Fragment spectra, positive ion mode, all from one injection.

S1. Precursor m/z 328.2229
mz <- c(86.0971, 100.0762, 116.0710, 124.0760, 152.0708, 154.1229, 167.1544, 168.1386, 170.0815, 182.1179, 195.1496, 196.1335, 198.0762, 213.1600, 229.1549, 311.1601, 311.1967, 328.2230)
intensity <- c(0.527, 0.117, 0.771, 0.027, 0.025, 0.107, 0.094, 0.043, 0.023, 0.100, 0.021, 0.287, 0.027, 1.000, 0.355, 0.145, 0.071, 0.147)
assignment <- c("C5H12N+", "C5H10NO+", "C5H10NO2+", NA, NA, "C9H16NO+", "C10H19N2+", "C10H18NO+", NA, "C10H16NO2+", NA, "C11H18NO2+", NA, "C11H21N2O2+", "C11H21N2O3+ (C5H9NO lost)", NA, "C16H27N2O4+ (NH3 lost)", "C16H30N3O4+ (precursor)")
Call: Likely formula C16H29N3O4 ([M+H]+, ion C16H30N3O4+). Likely class: Carboxylic acids and derivatives. Confidence 0.98. Retention time: 3.7 min.
Ranked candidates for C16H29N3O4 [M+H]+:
  Val-Leu-Pro, CC(C)CC(NC(=O)C(N)C(C)C)C(=O)N1CCCC1C(=O)O, p=15%
  Val-Ile-Pro, CCC(C)C(NC(=O)C(N)C(C)C)C(=O)N1CCCC1C(=O)O, p=10%
  Ile-Val-Pro, CCC(C)C(N)C(=O)NC(C(=O)N1CCCC1C(=O)O)C(C)C, p=5%
  Leu-Val-Pro, CC(C)CC(N)C(=O)NC(C(=O)N1CCCC1C(=O)O)C(C)C, p=5%
  something else, p=65%

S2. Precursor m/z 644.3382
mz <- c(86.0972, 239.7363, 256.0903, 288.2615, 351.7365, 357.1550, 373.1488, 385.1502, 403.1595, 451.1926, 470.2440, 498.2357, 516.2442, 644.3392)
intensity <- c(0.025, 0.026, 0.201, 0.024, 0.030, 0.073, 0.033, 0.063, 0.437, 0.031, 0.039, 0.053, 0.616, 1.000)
assignment <- c("C5H12N+", NA, NA, NA, NA, NA, NA, NA, NA, NA, NA, NA, NA, "C29H47N7NaO8+ (precursor)")
Call: Likely formula C29H47N7O8 ([M+Na]+, ion C29H47N7NaO8+). Likely class: Polypeptides. This ion alone may not settle the call. Confidence 0.90. Retention time: 3.4 min.

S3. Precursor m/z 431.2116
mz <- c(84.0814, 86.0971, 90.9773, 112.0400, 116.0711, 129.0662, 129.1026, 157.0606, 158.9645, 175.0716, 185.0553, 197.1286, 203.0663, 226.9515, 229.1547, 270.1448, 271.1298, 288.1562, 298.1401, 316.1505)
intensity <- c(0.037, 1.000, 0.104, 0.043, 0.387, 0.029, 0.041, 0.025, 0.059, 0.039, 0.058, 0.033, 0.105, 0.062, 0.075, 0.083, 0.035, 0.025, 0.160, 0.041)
assignment <- c(NA, "C5H12N+", NA, "C5H6NO2+", "C5H10NO2+", NA, "C6H13N2O+", NA, NA, NA, "C7H9N2O4+", NA, "C7H11N2O5+", NA, "C11H21N2O3+", "C12H20N3O4+", NA, NA, "C13H20N3O5+", "C13H22N3O6+")
Call: Likely formula C18H30N4O8 ([M+H]+, ion C18H31N4O8+). Likely class: Polypeptides. Confidence 0.99. Retention time: 3.4 min.
Ranked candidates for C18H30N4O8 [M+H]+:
  CC(C)CC(NC(=O)C(CO)NC(=O)C(N)CC(=O)O)C(=O)N1CCCC1C(=O)O (in silico), p=5%
  CCC(C)C(NC(=O)C(CO)NC(=O)C(N)CC(=O)O)C(=O)N1CCCC1C(=O)O (in silico), p=5%
  CC(C)CC(NC(=O)C(CC(=O)O)NC(=O)C(N)CO)C(=O)N1CCCC1C(=O)O (in silico), p=4%
  something else, p=86%

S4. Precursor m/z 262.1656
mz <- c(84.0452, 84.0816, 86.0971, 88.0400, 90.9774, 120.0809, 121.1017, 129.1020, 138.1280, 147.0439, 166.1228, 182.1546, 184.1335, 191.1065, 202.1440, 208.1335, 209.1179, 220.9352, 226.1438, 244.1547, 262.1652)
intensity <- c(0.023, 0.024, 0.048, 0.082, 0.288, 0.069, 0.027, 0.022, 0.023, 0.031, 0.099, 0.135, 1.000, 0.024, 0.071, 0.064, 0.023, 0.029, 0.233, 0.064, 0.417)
assignment <- c(NA, NA, "C5H12N+", "C3H6NO2+", NA, "C8H10N+", NA, NA, NA, NA, "C10H16NO+ (C2H8O4 lost)", "C11H20NO+ (CH4O4 lost)", "C10H18NO2+ (C2H6O3 lost)", NA, "C10H20NO3+ (C2H4O2 lost)", "C12H18NO2+ (3 H2O lost)", NA, NA, "C12H20NO3+ (2 H2O lost)", "C12H22NO4+ (H2O lost)", "C12H24NO5+ (precursor)")
Call: Likely formula C12H23NO5 ([M+H]+, ion C12H24NO5+). Confidence 0.96. Retention time: 3.4 min.

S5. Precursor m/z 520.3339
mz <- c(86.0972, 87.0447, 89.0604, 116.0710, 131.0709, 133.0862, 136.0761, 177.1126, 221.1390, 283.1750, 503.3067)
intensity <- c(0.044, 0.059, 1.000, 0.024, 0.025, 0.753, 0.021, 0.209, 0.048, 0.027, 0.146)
assignment <- c(NA, "C4H7O2+", "C4H9O2+ (piece *CCOCCO)", NA, "C6H11O3+", "C6H13O3+ (piece *CCOCCOCCO)", NA, "C8H17O4+ (piece *CCOCCOCCOCCO)", "C10H21O5+ (piece *CCOCCOCCOCCOCCO)", NA, "C22H47O12+ (NH3 lost)")
Call: [M+NH4]+, C22H46O12, OCCOCCOCCOCCOCCOCCOCCOCCOCCOCCOCCO, undecaethylene glycol [level 2]. Retention time: 4.2 min.

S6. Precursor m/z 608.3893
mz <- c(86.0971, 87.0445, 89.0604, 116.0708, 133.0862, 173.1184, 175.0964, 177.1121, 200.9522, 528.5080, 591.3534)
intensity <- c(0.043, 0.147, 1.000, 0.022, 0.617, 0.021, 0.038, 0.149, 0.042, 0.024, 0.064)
assignment <- c(NA, "C4H7O2+", "C4H9O2+ (piece *CCOCCO)", NA, "C6H13O3+ (piece *CCOCCOCCO)", NA, NA, "C8H17O4+ (piece *CCOCCOCCOCCO)", "C2HO11+", NA, NA)
Call: HO-PEG13-OH, OCCOCCOCCOCCOCCOCCOCCOCCOCCOCCOCCOCCOCCO; C26H54O14, [M+NH4]+. No standard was run. Likely class: Organooxygen compounds. Confidence 0.96. Retention time: 4.4 min.
Ranked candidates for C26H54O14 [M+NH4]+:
  HO-PEG13-OH, OCCOCCOCCOCCOCCOCCOCCOCCOCCOCCOCCOCCOCCO, p=96%
  something else, p=4%

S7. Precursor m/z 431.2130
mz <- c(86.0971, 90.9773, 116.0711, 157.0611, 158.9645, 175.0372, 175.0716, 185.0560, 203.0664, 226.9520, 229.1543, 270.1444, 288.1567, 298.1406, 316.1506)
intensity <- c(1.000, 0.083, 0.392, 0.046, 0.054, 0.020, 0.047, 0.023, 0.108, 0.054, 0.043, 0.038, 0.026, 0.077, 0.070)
assignment <- c("C5H12N+", NA, "C5H10NO2+", "C6H9N2O3+", NA, NA, "C6H11N2O4+", NA, "C7H11N2O5+", NA, "C11H21N2O3+", NA, NA, "C13H20N3O5+", "C13H22N3O6+")
Call: Likely formula C18H30N4O8 ([M+H]+, ion C18H31N4O8+). Likely class: Polypeptides. Confidence 0.99. Retention time: 3.5 min.
Ranked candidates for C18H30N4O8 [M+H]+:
  CC(C)CC(NC(=O)C(CO)NC(=O)C(N)CC(=O)O)C(=O)N1CCCC1C(=O)O (in silico), p=5%
  CCC(C)C(NC(=O)C(CO)NC(=O)C(N)CC(=O)O)C(=O)N1CCCC1C(=O)O (in silico), p=5%
  CC(C)CC(NC(=O)C(CC(=O)O)NC(=O)C(N)CO)C(=O)N1CCCC1C(=O)O (in silico), p=4%
  something else, p=86%

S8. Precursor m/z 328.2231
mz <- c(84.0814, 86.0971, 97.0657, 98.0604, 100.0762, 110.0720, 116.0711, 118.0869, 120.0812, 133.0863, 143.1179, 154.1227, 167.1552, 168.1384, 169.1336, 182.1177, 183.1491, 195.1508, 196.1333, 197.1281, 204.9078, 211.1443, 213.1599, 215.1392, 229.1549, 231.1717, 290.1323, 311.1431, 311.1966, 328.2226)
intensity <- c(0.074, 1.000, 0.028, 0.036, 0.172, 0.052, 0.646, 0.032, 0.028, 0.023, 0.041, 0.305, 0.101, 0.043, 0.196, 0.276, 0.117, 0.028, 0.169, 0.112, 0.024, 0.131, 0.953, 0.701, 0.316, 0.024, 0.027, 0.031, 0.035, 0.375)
assignment <- c("C5H10N+", "C5H12N+", NA, NA, "C5H10NO+", "C5H8N3+", "C5H10NO2+", NA, NA, NA, "C7H15N2O+", "C9H16NO+", "C10H19N2+", "C10H18NO+", "C9H17N2O+", "C10H16NO2+", "C10H19N2O+", NA, "C11H18NO2+", "C10H17N2O2+", NA, "C11H19N2O2+", "C11H21N2O2+", "C10H19N2O3+", "C11H21N2O3+ (C5H9NO lost)", NA, NA, NA, NA, "C16H30N3O4+ (precursor)")
Call: Likely formula C16H29N3O4 ([M+H]+, ion C16H30N3O4+). Likely class: Carboxylic acids and derivatives. Confidence 0.94. Retention time: 3.5 min.
Ranked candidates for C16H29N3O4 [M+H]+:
  Val-Leu-Pro, CC(C)CC(NC(=O)C(N)C(C)C)C(=O)N1CCCC1C(=O)O, p=15%
  Val-Ile-Pro, CCC(C)C(NC(=O)C(N)C(C)C)C(=O)N1CCCC1C(=O)O, p=10%
  Ile-Val-Pro, CCC(C)C(N)C(=O)NC(C(=O)N1CCCC1C(=O)O)C(C)C, p=5%
  Leu-Val-Pro, CC(C)CC(N)C(=O)NC(C(=O)N1CCCC1C(=O)O)C(C)C, p=5%
  something else, p=65%

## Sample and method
Organism: Mus musculus
MS platform: Q Exactive
Study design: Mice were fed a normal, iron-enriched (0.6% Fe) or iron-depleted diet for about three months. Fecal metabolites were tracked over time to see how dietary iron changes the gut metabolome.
Sample: material: feces; extract: methanol-water (4:1); method: C18 reverse phase, positive ESI, Q Exactive; health: healthy
Dataset: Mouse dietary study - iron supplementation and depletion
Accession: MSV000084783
